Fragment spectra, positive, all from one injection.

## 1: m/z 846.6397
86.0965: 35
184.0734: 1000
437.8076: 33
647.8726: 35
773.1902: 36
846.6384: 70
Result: ether phosphatidylcholine; PC O-42:7; C50H88NO7P; [M+H]+. Only the total of carbons and double bonds is known.
Fragment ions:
846.6384: C50H89NO7P+ (precursor)
184.0734: C5H15NO4P+

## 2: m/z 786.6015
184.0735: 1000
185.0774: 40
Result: [M+H]+ of PC 36:2, C44H84NO8P (rule-based lipid annotation).
Fragment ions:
184.0735: C5H15NO4P+

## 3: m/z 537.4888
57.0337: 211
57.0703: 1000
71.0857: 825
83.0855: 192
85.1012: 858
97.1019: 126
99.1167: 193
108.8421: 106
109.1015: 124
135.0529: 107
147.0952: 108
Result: Ion C34H65O4+; neutral C34H64O4, RDBE 3; structure open.
Fragment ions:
109.1015: C8H13+
99.1167: C7H15+
97.1019: C7H13+
85.1012: C6H13+
83.0855: C6H11+
71.0857: C5H11+
57.0703: C4H9+
57.0337: C3H5O+

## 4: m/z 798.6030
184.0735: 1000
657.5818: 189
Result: Composition C45H85NO8P+; not identified further. Likely class: Glycerophospholipids.
Fragment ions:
657.5818: C43H77O4+
184.0735: C5H15NO4P+

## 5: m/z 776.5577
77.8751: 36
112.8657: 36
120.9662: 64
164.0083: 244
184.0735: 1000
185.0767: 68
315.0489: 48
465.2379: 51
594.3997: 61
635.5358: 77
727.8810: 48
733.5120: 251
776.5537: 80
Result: Composition C43H80NNaO7P+; not identified further. Likely class: Glycerophospholipids. Another ion of the same compound would help confirm this.
Fragment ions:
776.5537: C43H80NNaO7P+ (precursor)
733.5120: C41H75NaO7P+ loss of C2H5N
635.5358: C41H72NaO3+
465.2379: C23H39NaO6P+
164.0083: C2H8NNaO4P+

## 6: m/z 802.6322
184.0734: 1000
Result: PC 37:1, C45H88NO8P, [M+H]+; phosphatidylcholine by its class-specific fragments. Sum composition; the individual chains are not resolved.
Fragment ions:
184.0734: C5H15NO4P+

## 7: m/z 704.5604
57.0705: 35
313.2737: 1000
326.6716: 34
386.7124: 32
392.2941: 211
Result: [M+H]+ of PE O-34:1, C39H78NO7P.
Fragment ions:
392.2941: C20H43NO4P+
313.2737: C19H37O3+

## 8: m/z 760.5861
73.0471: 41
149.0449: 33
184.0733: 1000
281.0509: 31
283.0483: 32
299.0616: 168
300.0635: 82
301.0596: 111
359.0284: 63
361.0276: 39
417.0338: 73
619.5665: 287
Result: Composition C42H83NO8P+; not identified further. Likely class: Glycerophospholipids.
Fragment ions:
619.5665: C40H75O4+
184.0733: C5H15NO4P+

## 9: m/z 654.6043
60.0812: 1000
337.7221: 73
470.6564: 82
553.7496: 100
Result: Composition C40H80NO5+; not identified further.

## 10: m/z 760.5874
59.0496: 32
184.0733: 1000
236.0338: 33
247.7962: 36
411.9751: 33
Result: Lipid: PC 34:1 (C42H82NO8P, [M+H]+).
Fragment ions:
184.0733: C5H15NO4P+

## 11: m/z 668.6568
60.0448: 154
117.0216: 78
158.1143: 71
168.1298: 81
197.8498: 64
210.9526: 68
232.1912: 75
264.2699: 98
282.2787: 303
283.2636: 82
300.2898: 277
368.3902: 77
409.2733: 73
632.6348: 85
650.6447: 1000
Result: Composition C42H86NO4+; not identified further. Likely class: Sphingolipids.
Fragment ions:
650.6447: C42H84NO3+ loss of H2O
632.6348: C42H82NO2+ loss of 2 H2O
368.3902: C24H50NO+
300.2898: C18H38NO2+
283.2636: C18H35O2+
282.2787: C18H36NO+
264.2699: C18H34N+
232.1912: C12H26NO3+
60.0448: C2H6NO+

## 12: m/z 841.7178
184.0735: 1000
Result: sphingomyelin; SM 44:2;O2; C49H97N2O6P; [M+H]+. Sum composition; the individual chains are not resolved.
Fragment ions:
184.0735: C5H15NO4P+

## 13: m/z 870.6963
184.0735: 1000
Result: Ion C50H97NO8P+, likely [M+H]+ of C50H96NO8P; structure open. Likely class: Glycerophospholipids.
Fragment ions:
184.0735: C5H15NO4P+

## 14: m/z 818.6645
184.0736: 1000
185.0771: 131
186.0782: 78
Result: Ion C46H93NO8P+, likely [M+H]+ of C46H92NO8P; structure open. Likely class: Glycerophospholipids.
Fragment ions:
184.0736: C5H15NO4P+

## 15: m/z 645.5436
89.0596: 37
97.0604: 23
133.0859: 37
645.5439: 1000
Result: Ion formula probably C39H74NaO5+.

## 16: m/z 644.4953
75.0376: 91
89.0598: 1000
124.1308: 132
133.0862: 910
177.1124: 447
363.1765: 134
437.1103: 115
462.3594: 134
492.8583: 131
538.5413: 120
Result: Ion C32H70NO11+, likely [M+NH4]+ of C32H66O11; structure open. Likely class: Organooxygen compounds.
Possible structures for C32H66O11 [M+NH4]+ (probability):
CCCCCCCCCCCCOCCOCCOCCOCCOCCOCCOCCOCCOCCOCCO, p=0.51
CCCCCCCCCCCCC(O)COCCOCCOCCOCCOCCOCCOCCOCCOCCO, p=0.03
not listed, p=0.46
Fragment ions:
177.1124: C8H17O4+
133.0862: C6H13O3+
89.0598: C4H9O2+

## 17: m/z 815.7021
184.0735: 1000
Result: SM 42:1;O2, C47H95N2O6P, [M+H]+; sphingomyelin by its class-specific fragments. Sum composition; the individual chains are not resolved.
Fragment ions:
184.0735: C5H15NO4P+

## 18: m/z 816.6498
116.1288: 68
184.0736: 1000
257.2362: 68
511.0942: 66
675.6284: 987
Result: Composition C46H91NO8P+; not identified further. Likely class: Glycerophospholipids.
Fragment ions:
675.6284: C44H83O4+
184.0736: C5H15NO4P+

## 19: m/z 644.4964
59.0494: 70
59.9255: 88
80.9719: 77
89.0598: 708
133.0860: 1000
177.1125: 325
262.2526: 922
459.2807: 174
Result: Composition C32H70NO11+; not identified further. Likely class: Organooxygen compounds.
Fragment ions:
459.2807: C20H43O11+
262.2526: C18H32N+
177.1125: C8H17O4+
133.0860: C6H13O3+
89.0598: C4H9O2+
59.0494: C3H7O+

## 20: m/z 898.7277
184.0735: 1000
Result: PC 44:2, C52H100NO8P, [M+H]+; phosphatidylcholine by its class-specific fragments. Sum composition; the individual chains are not resolved.
Fragment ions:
184.0735: C5H15NO4P+

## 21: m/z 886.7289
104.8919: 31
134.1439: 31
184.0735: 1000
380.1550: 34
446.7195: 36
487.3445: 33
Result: [M+H]+ of PC 43:1, C51H100NO8P (rule-based lipid annotation).
Fragment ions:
184.0735: C5H15NO4P+

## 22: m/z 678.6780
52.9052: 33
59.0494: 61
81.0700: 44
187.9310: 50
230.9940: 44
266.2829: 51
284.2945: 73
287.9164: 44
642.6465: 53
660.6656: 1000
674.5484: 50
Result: Ion C44H88NO3+, likely [M+H]+ of C44H87NO3; structure open. Likely class: Sphingolipids.
Fragment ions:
660.6656: C44H86NO2+ loss of H2O
284.2945: C18H38NO+
81.0700: C6H9+
59.0494: C3H7O+

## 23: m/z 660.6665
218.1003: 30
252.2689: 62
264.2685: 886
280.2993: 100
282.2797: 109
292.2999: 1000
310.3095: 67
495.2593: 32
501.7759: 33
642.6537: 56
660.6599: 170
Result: Lipid: Cer 44:1;O2 (C44H87NO3, [M+H-H2O]+).
Fragment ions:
660.6599: C44H86NO2+ (precursor)
642.6537: C44H84NO+ loss of H2O
310.3095: C20H40NO+
292.2999: C20H38N+
282.2797: C18H36NO+
280.2993: C19H38N+
264.2685: C18H34N+
252.2689: C17H34N+

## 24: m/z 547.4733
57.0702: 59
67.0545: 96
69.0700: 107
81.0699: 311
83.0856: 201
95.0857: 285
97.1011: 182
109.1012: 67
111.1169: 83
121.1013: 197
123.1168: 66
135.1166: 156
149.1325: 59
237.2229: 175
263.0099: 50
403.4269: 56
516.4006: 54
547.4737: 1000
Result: Ion C35H63O4+, likely [M+H-H2O]+ of C35H64O5; structure open. Likely class: Glycerolipids.
Fragment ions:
547.4737: C35H63O4+ (precursor)
149.1325: C11H17+
135.1166: C10H15+
123.1168: C9H15+
121.1013: C9H13+
111.1169: C8H15+
109.1012: C8H13+
97.1011: C7H13+
95.0857: C7H11+
83.0856: C6H11+
81.0699: C6H9+
69.0700: C5H9+
67.0545: C5H7+
57.0702: C4H9+

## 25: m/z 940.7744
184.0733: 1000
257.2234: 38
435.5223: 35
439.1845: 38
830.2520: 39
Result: Composition C55H107NO8P+; not identified further. Likely class: Glycerophospholipids.
Fragment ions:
184.0733: C5H15NO4P+

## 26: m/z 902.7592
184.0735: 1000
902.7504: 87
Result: [M+H]+ of PC 44:0, C52H104NO8P.
Fragment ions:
902.7504: C52H105NO8P+ (precursor)
184.0735: C5H15NO4P+

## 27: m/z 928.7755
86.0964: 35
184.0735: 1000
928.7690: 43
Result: [M+H]+ of PC 46:1, C54H106NO8P.
Fragment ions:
928.7690: C54H107NO8P+ (precursor)
184.0735: C5H15NO4P+

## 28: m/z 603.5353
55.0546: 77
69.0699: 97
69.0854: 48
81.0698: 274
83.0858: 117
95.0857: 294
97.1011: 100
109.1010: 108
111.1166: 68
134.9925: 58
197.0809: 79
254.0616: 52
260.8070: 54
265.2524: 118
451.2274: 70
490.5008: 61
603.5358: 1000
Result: Ion formula probably C39H71O4+.
Fragment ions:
603.5358: C39H71O4+ (precursor)
265.2524: C18H33O+
197.0809: C10H13O4+
111.1166: C8H15+
109.1010: C8H13+
97.1011: C7H13+
95.0857: C7H11+
83.0858: C6H11+
81.0698: C6H9+
69.0699: C5H9+
55.0546: C4H7+

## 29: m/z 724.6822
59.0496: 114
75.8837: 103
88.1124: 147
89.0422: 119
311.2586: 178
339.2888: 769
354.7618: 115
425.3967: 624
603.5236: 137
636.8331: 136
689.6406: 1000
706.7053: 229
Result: Formula only (level 4): ion C45H90NO5+; adduct uncertain.
Fragment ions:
339.2888: C21H39O3+
311.2586: C19H35O3+
88.1124: C5H14N+
59.0496: C3H7O+

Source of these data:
Species: Homo sapiens
MS platform: Thermo Q Exactive Orbitrap
Extract: butanol-methanol 1:1
Genotype: THEM6 knockout 1 (CRISPR)
Strain: 22Rv1
Material: prostate cancer cells
Sample: chromatography: Reversed phase; Acquity CSH C18 (100 x 2.1mm, 1.7um); condition: 22rv1_T6_KO1
Title: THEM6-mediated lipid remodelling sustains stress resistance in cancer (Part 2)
